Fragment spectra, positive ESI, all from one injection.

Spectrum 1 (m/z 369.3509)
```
369.352  100 [C27H45+ precursor]
161.133  44 [C12H17+]
147.117  42 [C11H15+]
95.086  40 [C7H11+]
81.071  36 [C6H9+]
109.102  36 [C8H13+]
135.117  31 [C10H15+]
175.148  17 [C13H19+]
149.133  17 [C11H17+]
107.086  17 [C8H11+]
```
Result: Composition C27H45+; not identified further. Likely class: Steroids and steroid derivatives. RT 15.9 min.

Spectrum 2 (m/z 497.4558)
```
71.086  100 [C5H11+]
57.071  83 [C4H9+]
85.102  69 [C6H13+]
101.060  47 [C5H9O2+]
129.055  45 [C6H9O3+]
111.045  43 [C6H7O2+]
147.065  40 [C6H11O4+]
297.243  17 [C18H33O3+]
311.258  11 [C19H35O3+]
99.117  10 [C7H15+]
```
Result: Composition C31H61O4+; not identified further. Likely class: Fatty Acyls. RT 16.0 min.

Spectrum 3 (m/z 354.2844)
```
103.076  100 [C5H11O2+]
59.050  20 [C3H7O+]
87.045  10 [C4H7O2+]
175.133  6 [C9H19O3+]
104.079  4
101.097  3
119.071  3
163.133  3
```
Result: Likely formula C17H36O6 ([M+NH4]+, ion C17H40NO6+). Likely class: Organooxygen compounds. RT 15.9 min.
Chance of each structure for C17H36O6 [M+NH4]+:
  CCCCOCCOCCOCOCCOCCOCCCC, p=42%
  something else, p=58%

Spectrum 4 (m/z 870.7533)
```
575.504  100 [C37H67O4+]
81.071  69 [C6H9+]
95.086  69 [C7H11+]
597.489  66 [C39H65O4+]
573.488  57 [C37H65O4+]
67.055  55 [C5H7+]
93.071  49 [C7H9+]
79.055  32 [C6H7+]
109.102  30 [C8H13+]
576.509  28
```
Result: Lipid: TG 52:5 (C55H96O6, [M+NH4]+). RT 16.0 min.

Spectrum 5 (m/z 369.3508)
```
369.352  100 [C27H45+ precursor]
161.133  36 [C12H17+]
147.117  35 [C11H15+]
81.071  33 [C6H9+]
95.086  32 [C7H11+]
109.102  26 [C8H13+]
135.117  26 [C10H15+]
149.133  14 [C11H17+]
69.071  14 [C5H9+]
83.086  14 [C6H11+]
```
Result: Composition C27H45+; not identified further. Likely class: Steroids and steroid derivatives. RT 16.0 min.

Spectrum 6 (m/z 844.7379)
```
549.489  100 [C35H65O4+]
95.086  70 [C7H11+]
81.071  68 [C6H9+]
571.474  60 [C37H63O4+]
67.055  53 [C5H7+]
59.061  50
93.071  43 [C7H9+]
573.488  39 [C37H65O4+]
121.102  32 [C9H13+]
69.071  29 [C5H9+]
```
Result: triacylglycerol; TG 50:4; C53H94O6; [M+NH4]+. RT 15.9 min.

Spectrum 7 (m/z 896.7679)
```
599.505  100 [C39H67O4+]
81.071  48 [C6H9+]
95.086  43 [C7H11+]
67.055  39 [C5H7+]
600.508  28
601.520  26 [C39H69O4+]
597.490  23 [C39H65O4+]
93.071  22 [C7H9+]
109.102  19 [C8H13+]
79.055  17 [C6H7+]
```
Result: Lipid: TG 54:6 (C57H98O6, [M+NH4]+). Only the total of carbons and double bonds is known. RT 15.9 min.

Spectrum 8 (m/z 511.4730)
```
71.086  100 [C5H11+]
57.071  84 [C4H9+]
85.102  69 [C6H13+]
129.055  48 [C6H9O3+]
101.060  38 [C5H9O2+]
111.045  36 [C6H7O2+]
147.066  34 [C6H11O4+]
311.259  28 [C19H35O3+]
83.050  10 [C5H7O+]
329.270  10 [C19H37O4+]
```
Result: Composition C32H63O4+; not identified further. Likely class: Fatty Acyls. RT 15.9 min.

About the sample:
Source: Homo sapiens
Acquired on: Q-Exactive
Preparation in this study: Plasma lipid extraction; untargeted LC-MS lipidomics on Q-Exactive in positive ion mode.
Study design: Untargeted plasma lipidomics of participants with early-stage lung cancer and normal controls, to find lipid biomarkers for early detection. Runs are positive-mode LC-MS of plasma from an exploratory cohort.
Material: plasma
Method: positive mode LC-MS, Q-Exactive
Clinical group: normal control
Dataset: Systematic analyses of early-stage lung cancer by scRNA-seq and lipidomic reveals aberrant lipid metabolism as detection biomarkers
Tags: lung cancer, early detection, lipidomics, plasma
